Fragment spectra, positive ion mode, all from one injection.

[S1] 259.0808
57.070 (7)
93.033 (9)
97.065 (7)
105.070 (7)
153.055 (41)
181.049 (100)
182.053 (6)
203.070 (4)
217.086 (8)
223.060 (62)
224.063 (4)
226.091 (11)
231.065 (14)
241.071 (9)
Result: C11H15O7+; most likely C11H14O7 as [M+H]+. No structure assigned. It comes off at 242 s.
Peak assignments: 241.071 C11H13O6+; 223.060 C11H11O5+; 181.049 C9H9O4+; 153.055 C8H9O3+; 105.070 C8H9+; 97.065 C6H9O+; 93.033 C6H5O+; 57.070 C4H9+

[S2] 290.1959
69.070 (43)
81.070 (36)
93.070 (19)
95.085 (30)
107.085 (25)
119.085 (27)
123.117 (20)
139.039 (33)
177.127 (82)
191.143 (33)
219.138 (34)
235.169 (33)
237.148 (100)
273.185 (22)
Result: C14H28NO5+; most likely C14H24O5 as [M+NH4]+. No structure assigned. It comes off at 242 s.
Peak assignments: 237.148 C14H21O3+; 219.138 C14H19O2+; 191.143 C13H19O+; 177.127 C12H17O+; 139.039 C7H7O3+; 123.117 C9H15+; 119.085 C9H11+; 107.085 C8H11+; 95.085 C7H11+; 93.070 C7H9+; 81.070 C6H9+; 69.070 C5H9+

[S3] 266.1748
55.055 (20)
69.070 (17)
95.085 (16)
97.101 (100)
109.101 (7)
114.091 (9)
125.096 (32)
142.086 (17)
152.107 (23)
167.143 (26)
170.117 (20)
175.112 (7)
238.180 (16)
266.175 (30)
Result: Ion formula C15H24NO3+; adduct and structure open. It comes off at 243 s.
Peak assignments: 266.175 C15H24NO3+ precursor; 238.180 C14H24NO2+; 175.112 C12H15O+; 170.117 C9H16NO2+; 167.143 C11H19O+; 152.107 C9H14NO+; 142.086 C7H12NO2+; 125.096 C8H13O+; 114.091 C6H12NO+; 109.101 C8H13+; 97.101 C7H13+; 95.085 C7H11+; 69.070 C5H9+; 55.055 C4H7+

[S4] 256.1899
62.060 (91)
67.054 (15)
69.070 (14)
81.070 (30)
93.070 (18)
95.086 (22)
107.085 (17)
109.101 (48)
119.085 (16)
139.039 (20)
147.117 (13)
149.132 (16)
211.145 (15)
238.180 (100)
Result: Tentative composition C14H26NO3+. It comes off at 247 s.
Peak assignments: 238.180 C14H24NO2+; 149.132 C11H17+; 147.117 C11H15+; 139.039 C7H7O3+; 119.085 C9H11+; 109.101 C8H13+; 107.085 C8H11+; 95.086 C7H11+; 93.070 C7H9+; 81.070 C6H9+; 69.070 C5H9+; 67.054 C5H7+; 62.060 C2H8NO+

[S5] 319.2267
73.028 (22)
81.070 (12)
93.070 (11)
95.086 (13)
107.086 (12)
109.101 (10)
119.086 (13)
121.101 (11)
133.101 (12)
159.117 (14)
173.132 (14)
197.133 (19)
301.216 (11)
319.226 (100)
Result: Ion formula C20H31O3+; adduct and structure open. It comes off at 248 s.
Peak assignments: 319.226 C20H31O3+ precursor; 301.216 C20H29O2+; 173.132 C13H17+; 159.117 C12H15+; 133.101 C10H13+; 119.086 C9H11+; 109.101 C8H13+; 107.086 C8H11+; 95.086 C7H11+; 93.070 C7H9+; 81.070 C6H9+; 73.028 C3H5O2+

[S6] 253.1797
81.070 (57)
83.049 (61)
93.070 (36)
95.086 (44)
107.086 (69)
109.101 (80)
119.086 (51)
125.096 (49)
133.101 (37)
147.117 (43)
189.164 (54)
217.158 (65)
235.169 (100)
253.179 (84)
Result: C15H25O3+; most likely C15H24O3 as [M+H]+. No structure assigned. It comes off at 248 s.
Peak assignments: 253.179 C15H25O3+ precursor; 235.169 C15H23O2+; 217.158 C15H21O+; 189.164 C14H21+; 147.117 C11H15+; 133.101 C10H13+; 125.096 C8H13O+; 119.086 C9H11+; 109.101 C8H13+; 107.086 C8H11+; 95.086 C7H11+; 93.070 C7H9+; 83.049 C5H7O+; 81.070 C6H9+

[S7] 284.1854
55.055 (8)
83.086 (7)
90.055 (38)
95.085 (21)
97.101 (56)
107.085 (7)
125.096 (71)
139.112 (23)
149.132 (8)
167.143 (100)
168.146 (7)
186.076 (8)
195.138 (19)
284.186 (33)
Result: Ion formula C15H26NO4+; adduct and structure open. Likely class: Carboxylic acids and derivatives. It comes off at 251 s.
Peak assignments: 284.186 C15H26NO4+ precursor; 195.138 C12H19O2+; 186.076 C8H12NO4+; 167.143 C11H19O+; 149.132 C11H17+; 139.112 C9H15O+; 125.096 C8H13O+; 107.085 C8H11+; 97.101 C7H13+; 95.085 C7H11+; 90.055 C3H8NO2+; 83.086 C6H11+; 55.055 C4H7+

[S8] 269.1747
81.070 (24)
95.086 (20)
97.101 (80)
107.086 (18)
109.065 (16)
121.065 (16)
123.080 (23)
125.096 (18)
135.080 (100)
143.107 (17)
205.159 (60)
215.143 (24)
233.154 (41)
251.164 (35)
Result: C15H25O4+; most likely C15H24O4 as [M+H]+. No structure assigned. It comes off at 251 s.
Peak assignments: 251.164 C15H23O3+; 233.154 C15H21O2+; 215.143 C15H19O+; 205.159 C14H21O+; 143.107 C8H15O2+; 135.080 C9H11O+; 125.096 C8H13O+; 123.080 C8H11O+; 121.065 C8H9O+; 109.065 C7H9O+; 107.086 C8H11+; 97.101 C7H13+; 95.086 C7H11+; 81.070 C6H9+

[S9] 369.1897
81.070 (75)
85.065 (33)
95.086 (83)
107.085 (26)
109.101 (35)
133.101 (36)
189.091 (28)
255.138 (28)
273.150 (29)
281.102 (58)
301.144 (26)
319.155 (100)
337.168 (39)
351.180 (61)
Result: Tentative composition C19H29O7+. Another ion of the same compound would help confirm this. It comes off at 253 s.
Peak assignments: 351.180 C19H27O6+; 319.155 C18H23O5+; 301.144 C18H21O4+; 281.102 C14H17O6+; 255.138 C17H19O2+; 189.091 C12H13O2+; 133.101 C10H13+; 109.101 C8H13+; 107.085 C8H11+; 95.086 C7H11+; 85.065 C5H9O+; 81.070 C6H9+

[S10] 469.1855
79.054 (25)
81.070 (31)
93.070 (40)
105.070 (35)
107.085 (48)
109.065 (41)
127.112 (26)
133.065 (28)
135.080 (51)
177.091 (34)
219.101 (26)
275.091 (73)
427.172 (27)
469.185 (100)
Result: Ion formula C26H29O8+; adduct and structure open. It comes off at 253 s.
Peak assignments: 469.185 C26H29O8+ precursor; 275.091 C15H15O5+; 219.101 C13H15O3+; 177.091 C11H13O2+; 135.080 C9H11O+; 133.065 C9H9O+; 127.112 C8H15O+; 109.065 C7H9O+; 107.085 C8H11+; 105.070 C8H9+; 93.070 C7H9+; 81.070 C6H9+; 79.054 C6H7+

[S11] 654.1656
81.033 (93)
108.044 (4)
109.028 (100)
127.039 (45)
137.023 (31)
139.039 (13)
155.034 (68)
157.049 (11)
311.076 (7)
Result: Tentative composition C28H32NO17+. It comes off at 254 s.
Peak assignments: 311.076 C14H15O8+; 157.049 C7H9O4+; 155.034 C7H7O4+; 139.039 C7H7O3+; 137.023 C7H5O3+; 127.039 C6H7O3+; 109.028 C6H5O2+; 81.033 C5H5O+

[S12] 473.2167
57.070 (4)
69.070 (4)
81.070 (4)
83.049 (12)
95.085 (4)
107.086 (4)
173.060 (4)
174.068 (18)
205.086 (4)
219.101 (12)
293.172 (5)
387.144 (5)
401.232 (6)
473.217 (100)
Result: Ion formula C26H33O8+; adduct and structure open. It comes off at 254 s.
Peak assignments: 473.217 C26H33O8+ precursor; 401.232 C24H33O5+; 387.144 C21H23O7+; 219.101 C13H15O3+; 205.086 C12H13O3+; 174.068 C11H10O2+•; 173.060 C11H9O2+; 107.086 C8H11+; 95.085 C7H11+; 83.049 C5H7O+; 81.070 C6H9+; 69.070 C5H9+; 57.070 C4H9+

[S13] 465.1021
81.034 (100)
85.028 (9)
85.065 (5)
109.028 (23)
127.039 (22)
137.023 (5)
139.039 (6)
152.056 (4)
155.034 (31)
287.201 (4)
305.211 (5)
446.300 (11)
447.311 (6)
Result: Tentative composition C21H21O12+. It comes off at 255 s.
Peak assignments: 155.034 C7H7O4+; 139.039 C7H7O3+; 137.023 C7H5O3+; 127.039 C6H7O3+; 109.028 C6H5O2+; 85.065 C5H9O+; 85.028 C4H5O2+; 81.034 C5H5O+

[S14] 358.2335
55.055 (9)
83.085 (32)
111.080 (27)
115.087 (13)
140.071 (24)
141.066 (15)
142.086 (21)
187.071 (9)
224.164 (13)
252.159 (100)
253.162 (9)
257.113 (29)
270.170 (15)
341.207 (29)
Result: C17H32N3O5+; most likely C17H28N2O5 as [M+NH4]+. No structure assigned. It comes off at 256 s.
Peak assignments: 341.207 C17H29N2O5+; 270.170 C14H24NO4+; 257.113 C11H17N2O5+; 252.159 C14H22NO3+; 224.164 C13H22NO2+; 187.071 C7H11N2O4+; 142.086 C7H12NO2+; 141.066 C6H9N2O2+; 140.071 C7H10NO2+; 115.087 C5H11N2O+; 111.080 C7H11O+; 83.085 C6H11+; 55.055 C4H7+

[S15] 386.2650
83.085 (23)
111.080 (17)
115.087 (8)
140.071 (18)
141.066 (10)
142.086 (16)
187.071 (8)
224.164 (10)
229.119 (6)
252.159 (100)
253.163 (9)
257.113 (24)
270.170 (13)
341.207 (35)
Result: Ion formula C19H36N3O5+; adduct and structure open. It comes off at 256 s.
Peak assignments: 341.207 C17H29N2O5+; 270.170 C14H24NO4+; 257.113 C11H17N2O5+; 252.159 C14H22NO3+; 229.119 C10H17N2O4+; 224.164 C13H22NO2+; 187.071 C7H11N2O4+; 142.086 C7H12NO2+; 141.066 C6H9N2O2+; 140.071 C7H10NO2+; 115.087 C5H11N2O+; 111.080 C7H11O+; 83.085 C6H11+

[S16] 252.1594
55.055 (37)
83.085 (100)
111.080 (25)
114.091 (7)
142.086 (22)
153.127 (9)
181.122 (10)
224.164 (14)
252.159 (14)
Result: Ion formula C14H22NO3+; adduct and structure open. It comes off at 256 s.
Peak assignments: 252.159 C14H22NO3+ precursor; 224.164 C13H22NO2+; 181.122 C11H17O2+; 153.127 C10H17O+; 142.086 C7H12NO2+; 114.091 C6H12NO+; 111.080 C7H11O+; 83.085 C6H11+; 55.055 C4H7+

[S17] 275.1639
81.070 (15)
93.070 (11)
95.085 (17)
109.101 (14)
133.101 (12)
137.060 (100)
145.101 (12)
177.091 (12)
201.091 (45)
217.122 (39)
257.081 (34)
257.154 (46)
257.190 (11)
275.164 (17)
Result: Ion formula C17H23O3+; adduct and structure open. It comes off at 258 s.
Peak assignments: 275.164 C17H23O3+ precursor; 257.154 C17H21O2+; 217.122 C14H17O2+; 201.091 C13H13O2+; 177.091 C11H13O2+; 145.101 C11H13+; 137.060 C8H9O2+; 133.101 C10H13+; 109.101 C8H13+; 95.085 C7H11+; 93.070 C7H9+; 81.070 C6H9+

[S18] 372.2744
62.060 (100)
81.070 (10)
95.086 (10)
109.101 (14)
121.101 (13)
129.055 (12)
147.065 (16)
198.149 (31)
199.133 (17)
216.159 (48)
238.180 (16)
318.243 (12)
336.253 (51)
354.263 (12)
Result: C20H38NO5+; most likely C20H37NO5 as [M+H]+. No structure assigned. It comes off at 260 s.
Peak assignments: 354.263 C20H36NO4+; 336.253 C20H34NO3+; 318.243 C20H32NO2+; 238.180 C14H24NO2+; 216.159 C11H22NO3+; 199.133 C11H19O3+; 198.149 C11H20NO2+; 147.065 C6H11O4+; 129.055 C6H9O3+; 109.101 C8H13+; 95.086 C7H11+; 81.070 C6H9+; 62.060 C2H8NO+

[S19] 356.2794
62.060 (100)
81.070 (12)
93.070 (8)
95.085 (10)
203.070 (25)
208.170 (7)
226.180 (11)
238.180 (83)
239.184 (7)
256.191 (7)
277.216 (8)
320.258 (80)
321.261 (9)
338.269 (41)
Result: C20H38NO4+; most likely C20H37NO4 as [M+H]+. No structure assigned. Likely class: Organonitrogen compounds. It comes off at 263 s.
Peak assignments: 338.269 C20H36NO3+; 320.258 C20H34NO2+; 277.216 C18H29O2+; 256.191 C14H26NO3+; 238.180 C14H24NO2+; 226.180 C13H24NO2+; 208.170 C13H22NO+; 95.085 C7H11+; 93.070 C7H9+; 81.070 C6H9+; 62.060 C2H8NO+

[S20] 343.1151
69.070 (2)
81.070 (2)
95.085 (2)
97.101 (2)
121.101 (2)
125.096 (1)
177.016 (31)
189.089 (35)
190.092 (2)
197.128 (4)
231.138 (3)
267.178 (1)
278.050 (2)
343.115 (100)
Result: C17H20NaO6+; most likely C17H20O6 as [M+Na]+. No structure assigned. It comes off at 263 s.
Peak assignments: 343.115 C17H20NaO6+ precursor; 231.138 C15H19O2+; 189.089 C10H14NaO2+; 177.016 C7H6NaO4+; 125.096 C8H13O+; 97.101 C7H13+; 95.085 C7H11+; 81.070 C6H9+; 69.070 C5H9+

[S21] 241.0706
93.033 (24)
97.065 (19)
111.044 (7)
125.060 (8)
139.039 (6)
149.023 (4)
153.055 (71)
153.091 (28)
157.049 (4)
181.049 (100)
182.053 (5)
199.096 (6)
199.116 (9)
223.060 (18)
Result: Ion formula C11H13O6+; adduct and structure open. It comes off at 265 s.
Peak assignments: 223.060 C11H11O5+; 181.049 C9H9O4+; 157.049 C7H9O4+; 153.091 C9H13O2+; 153.055 C8H9O3+; 149.023 C8H5O3+; 139.039 C7H7O3+; 125.060 C7H9O2+; 111.044 C6H7O2+; 97.065 C6H9O+; 93.033 C6H5O+

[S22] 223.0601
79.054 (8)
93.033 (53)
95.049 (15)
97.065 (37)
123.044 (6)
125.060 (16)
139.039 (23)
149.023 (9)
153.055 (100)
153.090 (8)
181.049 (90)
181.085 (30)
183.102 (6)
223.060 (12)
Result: Ion formula C11H11O5+; adduct and structure open. It comes off at 265 s.
Peak assignments: 223.060 C11H11O5+ precursor; 181.049 C9H9O4+; 153.055 C8H9O3+; 149.023 C8H5O3+; 139.039 C7H7O3+; 125.060 C7H9O2+; 123.044 C7H7O2+; 95.049 C6H7O+; 93.033 C6H5O+; 79.054 C6H7+

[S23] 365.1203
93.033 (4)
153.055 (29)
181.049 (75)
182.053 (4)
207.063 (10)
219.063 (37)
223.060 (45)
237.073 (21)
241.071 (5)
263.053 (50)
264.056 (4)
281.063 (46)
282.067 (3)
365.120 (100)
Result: C16H22NaO8+; most likely C16H22O8 as [M+Na]+. No structure assigned. It comes off at 267 s.
Peak assignments: 365.120 C16H22NaO8+ precursor; 281.063 C11H14NaO7+; 263.053 C11H12NaO6+; 241.071 C11H13O6+; 237.073 C10H14NaO5+; 223.060 C11H11O5+; 219.063 C10H12NaO4+; 207.063 C9H12NaO4+; 181.049 C9H9O4+; 153.055 C8H9O3+; 93.033 C6H5O+

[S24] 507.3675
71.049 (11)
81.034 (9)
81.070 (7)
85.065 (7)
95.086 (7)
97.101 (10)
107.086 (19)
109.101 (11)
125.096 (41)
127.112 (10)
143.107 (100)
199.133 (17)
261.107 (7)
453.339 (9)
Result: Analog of Cycloastragenol (CC(C)(O)C1CCC(C)(C2C(O)CC3(C)C4CC(O)C5C(C)(C)C(O)CCC56CC46CCC23C)O1); mass difference +15.9949, +O. 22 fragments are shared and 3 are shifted. That gives C30H50O6 ([M+H]+). Reads as an extra oxygen (hydroxylated or oxidized form). The scaffold is a hypothesis. It comes off at 269 s.
Peak assignments: 143.107 C8H15O2+; 127.112 C8H15O+; 125.096 C8H13O+; 109.101 C8H13+; 107.086 C8H11+; 97.101 C7H13+; 95.086 C7H11+; 85.065 C5H9O+; 81.070 C6H9+; 71.049 C4H7O+

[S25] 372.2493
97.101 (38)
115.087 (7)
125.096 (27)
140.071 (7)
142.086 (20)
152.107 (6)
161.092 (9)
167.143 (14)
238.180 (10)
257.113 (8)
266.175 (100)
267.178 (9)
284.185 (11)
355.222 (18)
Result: C18H34N3O5+; most likely C18H30N2O5 as [M+NH4]+. No structure assigned. It comes off at 269 s.
Peak assignments: 355.222 C18H31N2O5+; 284.185 C15H26NO4+; 266.175 C15H24NO3+; 257.113 C11H17N2O5+; 238.180 C14H24NO2+; 167.143 C11H19O+; 161.092 C6H13N2O3+; 152.107 C9H14NO+; 142.086 C7H12NO2+; 140.071 C7H10NO2+; 125.096 C8H13O+; 115.087 C5H11N2O+; 97.101 C7H13+

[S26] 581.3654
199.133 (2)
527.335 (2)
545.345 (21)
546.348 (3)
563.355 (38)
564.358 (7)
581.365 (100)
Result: C30H54NaO9+; most likely C30H54O9 as [M+Na]+. No structure assigned. It comes off at 269 s.
Peak assignments: 581.365 C30H54NaO9+ precursor; 563.355 C30H52NaO8+; 199.133 C11H19O3+

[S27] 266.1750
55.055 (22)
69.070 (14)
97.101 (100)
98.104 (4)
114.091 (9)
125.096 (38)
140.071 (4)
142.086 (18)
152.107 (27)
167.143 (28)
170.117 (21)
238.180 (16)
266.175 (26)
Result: Ion formula C15H24NO3+; adduct and structure open. May be an in-source fragment of S25. It comes off at 271 s.
Peak assignments: 266.175 C15H24NO3+ precursor; 238.180 C14H24NO2+; 170.117 C9H16NO2+; 167.143 C11H19O+; 152.107 C9H14NO+; 142.086 C7H12NO2+; 140.071 C7H10NO2+; 125.096 C8H13O+; 114.091 C6H12NO+; 97.101 C7H13+; 69.070 C5H9+; 55.055 C4H7+

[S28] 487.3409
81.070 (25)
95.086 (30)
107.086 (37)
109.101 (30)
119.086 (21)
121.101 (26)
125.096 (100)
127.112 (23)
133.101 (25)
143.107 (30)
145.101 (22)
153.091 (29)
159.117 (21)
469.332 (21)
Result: Ion formula C30H47O5+; adduct and structure open. Likely class: Prenol lipids. It comes off at 275 s.
Peak assignments: 469.332 C30H45O4+; 159.117 C12H15+; 153.091 C9H13O2+; 145.101 C11H13+; 143.107 C8H15O2+; 133.101 C10H13+; 127.112 C8H15O+; 125.096 C8H13O+; 119.086 C9H11+; 109.101 C8H13+; 107.086 C8H11+; 95.086 C7H11+; 81.070 C6H9+

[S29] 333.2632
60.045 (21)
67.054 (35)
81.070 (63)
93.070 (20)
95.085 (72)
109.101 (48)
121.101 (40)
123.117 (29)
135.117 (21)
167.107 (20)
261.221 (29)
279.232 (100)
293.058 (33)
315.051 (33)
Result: C18H37O5+; most likely C18H36O5 as [M+H]+. No structure assigned. Likely class: Fatty Acyls. It comes off at 275 s.
Peak assignments: 279.232 C18H31O2+; 261.221 C18H29O+; 167.107 C10H15O2+; 135.117 C10H15+; 123.117 C9H15+; 109.101 C8H13+; 95.085 C7H11+; 93.070 C7H9+; 81.070 C6H9+; 67.054 C5H7+

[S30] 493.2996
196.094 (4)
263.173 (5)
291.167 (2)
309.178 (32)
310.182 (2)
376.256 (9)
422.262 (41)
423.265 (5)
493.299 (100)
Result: C23H42N4NaO6+; most likely C23H42N4O6 as [M+Na]+. No structure assigned. It comes off at 277 s.
Peak assignments: 493.299 C23H42N4NaO6+ precursor; 422.262 C20H37N3NaO5+; 376.256 C19H35N3NaO3+; 309.178 C14H26N2NaO4+; 291.167 C14H24N2NaO3+; 263.173 C13H24N2NaO2+; 196.094 C8H15NNaO3+

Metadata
Sample origin: Alternaria
Acquired on: Q Exactive
Method: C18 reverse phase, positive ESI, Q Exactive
Time: 3 weeks
Extract: ethyl acetate
Material: fungal culture extract
Dataset: Chemical and Genetic Fungal Diversity
